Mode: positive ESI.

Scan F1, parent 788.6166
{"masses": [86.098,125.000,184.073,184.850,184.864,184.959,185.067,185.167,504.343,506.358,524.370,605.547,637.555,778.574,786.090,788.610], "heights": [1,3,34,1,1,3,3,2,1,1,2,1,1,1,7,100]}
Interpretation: Level 3: PC 36:1 | C44H86NO8P | [M+H]+. Only the total of carbons and double bonds is known. RT 441 s.
Fragment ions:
- 125.000 C2H6O4P+
- 184.073 C5H15NO4P+
- 524.370 C26H55NO7P+
- 788.610 C44H87NO8P+ precursor

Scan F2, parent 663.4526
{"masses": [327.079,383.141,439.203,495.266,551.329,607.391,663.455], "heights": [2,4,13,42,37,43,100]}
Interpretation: Level 2: Tris(2,4-di-tert-butylphenyl)phosphate | C42H63O4P | [M+H]+ | P(=O)(Oc1ccc(C(C)(C)C)cc1C(C)(C)C)(Oc1ccc(C(C)(C)C)cc1C(C)(C)C)Oc1ccc(C(C)(C)C)cc1C(C)(C)C No standard was run, so an isomer is possible. RT 460 s.
Fragment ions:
- 383.141 C22H24O4P+
- 439.203 C26H32O4P+
- 495.266 C30H40O4P+
- 551.329 C34H48O4P+
- 607.391 C38H56O4P+ loss of C4H8
- 663.455 C42H64O4P+ precursor

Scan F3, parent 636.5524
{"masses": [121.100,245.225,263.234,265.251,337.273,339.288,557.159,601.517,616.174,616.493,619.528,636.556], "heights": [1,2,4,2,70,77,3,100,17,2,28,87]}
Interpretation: diacylglycerol; DG 18:1_18:2; C39H70O5; [M+NH4]+. Chain lengths come from the fragments; sn-positions and double-bond positions are open. RT 462 s.
Fragment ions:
- 337.273 C21H37O3+
- 339.288 C21H39O3+
- 601.517 C39H69O4+ loss of H2O + NH3
- 619.528 C39H71O5+ loss of NH3
- 636.556 C39H74NO5+ precursor

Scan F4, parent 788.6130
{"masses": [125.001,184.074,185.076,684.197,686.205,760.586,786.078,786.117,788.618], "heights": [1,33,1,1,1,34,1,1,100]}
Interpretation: Lipid: PC 36:1 (C44H86NO8P, [M+H]+). RT 489 s.
Fragment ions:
- 184.074 C5H15NO4P+
- 760.586 C42H83NO8P+ loss of C2H4
- 788.618 C44H87NO8P+ precursor

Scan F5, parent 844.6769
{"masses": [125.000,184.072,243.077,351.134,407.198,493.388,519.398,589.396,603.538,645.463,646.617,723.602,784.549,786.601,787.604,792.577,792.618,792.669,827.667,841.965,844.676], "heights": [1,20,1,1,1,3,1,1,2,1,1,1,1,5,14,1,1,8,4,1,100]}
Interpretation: PC 40:1, C48H94NO8P, [M+H]+; phosphatidylcholine by its class-specific fragments. Only the total of carbons and double bonds is known. RT 515 s.
Fragment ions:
- 184.072 C5H15NO4P+
- 493.388 C30H53O5+
- 603.538 C39H71O4+
- 786.601 C44H85NO8P+ loss of C4H10
- 844.676 C48H95NO8P+ precursor

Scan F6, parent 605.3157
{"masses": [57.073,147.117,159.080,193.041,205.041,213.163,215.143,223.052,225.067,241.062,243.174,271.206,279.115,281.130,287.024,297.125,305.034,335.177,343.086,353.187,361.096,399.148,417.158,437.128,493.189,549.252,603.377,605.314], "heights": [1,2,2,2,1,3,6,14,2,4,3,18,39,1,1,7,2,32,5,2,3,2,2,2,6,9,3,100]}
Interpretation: C33H50O6P2, [M+H]+: Bis (2,4-di-tert-butylphenyl) pentaerythritol diphosphite or an isomer (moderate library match). CC(C)(C)c1ccc(OP2OCC3(CO2)COP(Oc2ccc(C(C)(C)C)cc2C(C)(C)C)OC3)c(C(C)(C)C)c1. RT 439 s.
Fragment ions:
- 159.080 C11H11O+
- 213.163 C16H21+
- 215.143 C15H19O+
- 223.052 C11H12O3P+
- 243.174 C17H23O+
- 271.206 C19H27O+
- 605.314 C33H51O6P2+ precursor

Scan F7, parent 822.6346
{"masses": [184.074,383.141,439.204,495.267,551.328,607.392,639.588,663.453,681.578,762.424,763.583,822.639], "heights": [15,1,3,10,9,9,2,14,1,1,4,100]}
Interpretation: Lipid: PC O-40:5 (C48H88NO7P, [M+H]+). RT 461 s.
Fragment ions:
- 184.074 C5H15NO4P+
- 822.639 C48H89NO7P+ precursor

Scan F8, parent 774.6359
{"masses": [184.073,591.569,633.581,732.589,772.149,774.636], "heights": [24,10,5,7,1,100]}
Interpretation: ether phosphatidylcholine; PC O-36:1; C44H88NO7P; [M+H]+. RT 473 s.
Fragment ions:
- 184.073 C5H15NO4P+
- 591.569 C39H75O3+
- 633.581 C41H77O4+
- 732.589 C41H83NO7P+ loss of C3H6
- 774.636 C44H89NO7P+ precursor

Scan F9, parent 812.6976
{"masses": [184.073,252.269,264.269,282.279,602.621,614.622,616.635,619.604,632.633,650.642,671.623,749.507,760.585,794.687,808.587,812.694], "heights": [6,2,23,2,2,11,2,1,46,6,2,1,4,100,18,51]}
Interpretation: Likely formula C48H93NO8 ([M+H]+, ion C48H94NO8+). Class: Sphingolipids. Estimated probability 1.00. RT 504 s.
Fragment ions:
- 264.269 C18H34N+
- 614.622 C42H80NO+
- 632.633 C42H82NO2+
- 650.642 C42H84NO3+
- 794.687 C48H92NO7+ loss of H2O
- 812.694 C48H94NO8+ precursor

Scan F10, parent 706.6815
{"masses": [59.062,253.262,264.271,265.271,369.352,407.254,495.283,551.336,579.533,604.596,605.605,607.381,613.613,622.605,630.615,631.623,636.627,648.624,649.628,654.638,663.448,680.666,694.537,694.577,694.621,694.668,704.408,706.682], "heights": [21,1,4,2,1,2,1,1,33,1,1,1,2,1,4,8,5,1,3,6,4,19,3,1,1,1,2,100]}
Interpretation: No annotation. RT 509 s.

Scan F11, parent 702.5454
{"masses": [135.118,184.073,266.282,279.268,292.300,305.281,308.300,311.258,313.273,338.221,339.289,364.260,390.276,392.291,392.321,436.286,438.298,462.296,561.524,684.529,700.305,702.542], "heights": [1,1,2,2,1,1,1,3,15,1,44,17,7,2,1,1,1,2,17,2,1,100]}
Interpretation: Likely formula C39H76NO7P ([M+H]+, ion C39H77NO7P+). Class: Glycerophospholipids. Estimated probability 1.00. RT 434 s.
Fragment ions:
- 279.268 C19H35O+
- 311.258 C19H35O3+
- 313.273 C19H37O3+
- 339.289 C21H39O3+
- 364.260 C18H39NO4P+
- 390.276 C20H41NO4P+
- 392.291 C20H43NO4P+
- 462.296 C23H45NO6P+
- 561.524 C37H69O3+
- 702.542 C39H77NO7P+ precursor

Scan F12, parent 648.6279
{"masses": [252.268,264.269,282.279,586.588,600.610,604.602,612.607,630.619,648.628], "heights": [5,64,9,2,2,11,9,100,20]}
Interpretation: Level 3: Cer 18:1;O2/24:1 | C42H81NO3 | [M+H]+. RT 509 s.
Fragment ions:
- 252.268 C17H34N+
- 264.269 C18H34N+
- 282.279 C18H36NO+
- 604.602 C40H78NO2+ loss of C2H4O
- 612.607 C42H78NO+ loss of 2 H2O
- 630.619 C42H80NO2+ loss of H2O
- 648.628 C42H82NO3+ precursor

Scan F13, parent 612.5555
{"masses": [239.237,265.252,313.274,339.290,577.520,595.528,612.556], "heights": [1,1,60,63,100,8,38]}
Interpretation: Lipid: DG 16:0_18:1 (C37H70O5, [M+NH4]+). Chain lengths come from the fragments; sn-positions and double-bond positions are open. RT 480 s.
Fragment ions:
- 313.274 C19H37O3+
- 339.290 C21H39O3+
- 577.520 C37H69O4+ loss of H2O + NH3
- 595.528 C37H71O5+ loss of NH3
- 612.556 C37H74NO5+ precursor

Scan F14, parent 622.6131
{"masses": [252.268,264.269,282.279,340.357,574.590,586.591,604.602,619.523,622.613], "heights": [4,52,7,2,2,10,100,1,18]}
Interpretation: Lipid: Cer 18:1;O2/22:0 (C40H79NO3, [M+H]+). Double-bond positions are not determined. RT 509 s.
Fragment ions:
- 252.268 C17H34N+
- 264.269 C18H34N+
- 282.279 C18H36NO+
- 586.591 C40H76NO+ loss of 2 H2O
- 604.602 C40H78NO2+ loss of H2O
- 622.613 C40H80NO3+ precursor

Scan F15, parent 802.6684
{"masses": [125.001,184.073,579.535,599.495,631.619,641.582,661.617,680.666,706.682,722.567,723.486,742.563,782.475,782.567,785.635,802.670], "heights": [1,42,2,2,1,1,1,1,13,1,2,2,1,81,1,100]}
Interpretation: ether phosphatidylcholine; PC O-38:1; C46H92NO7P; [M+H]+. RT 510 s.
Fragment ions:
- 184.073 C5H15NO4P+
- 802.670 C46H93NO7P+ precursor

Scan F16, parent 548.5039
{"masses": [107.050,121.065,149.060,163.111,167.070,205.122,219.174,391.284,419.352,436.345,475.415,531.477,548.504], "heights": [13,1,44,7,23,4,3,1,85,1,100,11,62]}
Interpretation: The ion is C35H66NO3+. Class: Fatty Acyls. Estimated probability 1.00. RT 491 s.
Fragment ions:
- 107.050 C7H7O+
- 149.060 C9H9O2+
- 163.111 C11H15O+
- 167.070 C9H11O3+
- 419.352 C27H47O3+
- 475.415 C31H55O3+ loss of C4H11N
- 531.477 C35H63O3+ loss of NH3
- 548.504 C35H66NO3+ precursor

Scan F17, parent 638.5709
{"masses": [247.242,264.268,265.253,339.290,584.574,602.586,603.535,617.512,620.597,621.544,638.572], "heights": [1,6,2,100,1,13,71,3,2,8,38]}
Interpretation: [M+NH4]+ of DG 18:1_18:1, C39H72O5 (rule-based lipid annotation). RT 483 s.
Fragment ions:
- 264.268 C18H34N+
- 339.290 C21H39O3+
- 603.535 C39H71O4+ loss of H2O + NH3
- 621.544 C39H73O5+ loss of NH3
- 638.572 C39H76NO5+ precursor

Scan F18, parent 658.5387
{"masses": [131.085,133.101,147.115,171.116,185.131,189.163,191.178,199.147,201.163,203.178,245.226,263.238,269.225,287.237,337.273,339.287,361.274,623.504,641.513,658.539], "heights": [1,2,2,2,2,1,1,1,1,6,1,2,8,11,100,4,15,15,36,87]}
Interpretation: Fragments are those of a diacylglycerol. Mass fits DG 18:2_20:4, C41H68O5, as [M+NH4]+. RT 437 s.
Fragment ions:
- 203.178 C15H23+
- 269.225 C20H29+
- 287.237 C20H31O+
- 337.273 C21H37O3+
- 361.274 C23H37O3+
- 623.504 C41H67O4+ loss of H2O + NH3
- 641.513 C41H69O5+ loss of NH3
- 658.539 C41H72NO5+ precursor

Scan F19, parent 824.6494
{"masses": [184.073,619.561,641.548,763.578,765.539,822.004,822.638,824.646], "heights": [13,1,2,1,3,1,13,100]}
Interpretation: Lipid: PC O-40:4 (C48H90NO7P, [M+H]+). Only the total of carbons and double bonds is known. RT 461 s.
Fragment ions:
- 184.073 C5H15NO4P+
- 641.548 C42H73O4+
- 824.646 C48H91NO7P+ precursor

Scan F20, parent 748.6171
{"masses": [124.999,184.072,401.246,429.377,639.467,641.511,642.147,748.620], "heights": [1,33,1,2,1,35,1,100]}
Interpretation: [M+H]+ of PC O-34:0, C42H86NO7P (rule-based lipid annotation). Only the total of carbons and double bonds is known. RT 465 s.
Fragment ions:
- 184.072 C5H15NO4P+
- 748.620 C42H87NO7P+ precursor

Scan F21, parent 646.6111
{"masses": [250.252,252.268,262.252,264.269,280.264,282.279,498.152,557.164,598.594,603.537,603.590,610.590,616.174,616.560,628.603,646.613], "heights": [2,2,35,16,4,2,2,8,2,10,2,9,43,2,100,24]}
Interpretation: Likely formula C42H79NO3 ([M+H]+, ion C42H80NO3+). Class: Sphingolipids. Estimated probability 0.96. RT 488 s.
Fragment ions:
- 262.252 C18H32N+
- 264.269 C18H34N+
- 610.590 C42H76NO+ loss of 2 H2O
- 628.603 C42H78NO2+ loss of H2O
- 646.613 C42H80NO3+ precursor

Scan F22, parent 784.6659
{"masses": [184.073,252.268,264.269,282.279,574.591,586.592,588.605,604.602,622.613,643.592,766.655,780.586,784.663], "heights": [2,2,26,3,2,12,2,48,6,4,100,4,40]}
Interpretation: Likely formula C46H89NO8 ([M+H]+, ion C46H90NO8+). Class: Sphingolipids. Estimated probability 1.00. RT 475 s.
Fragment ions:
- 264.269 C18H34N+
- 586.592 C40H76NO+
- 604.602 C40H78NO2+
- 622.613 C40H80NO3+
- 643.592 C39H79O6+
- 766.655 C46H88NO7+ loss of H2O
- 784.663 C46H90NO8+ precursor

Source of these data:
Organism or sample type: Mus musculus
Time: 10 months
Treatment: maternal control diet, no BPA
Material: plasma
Study: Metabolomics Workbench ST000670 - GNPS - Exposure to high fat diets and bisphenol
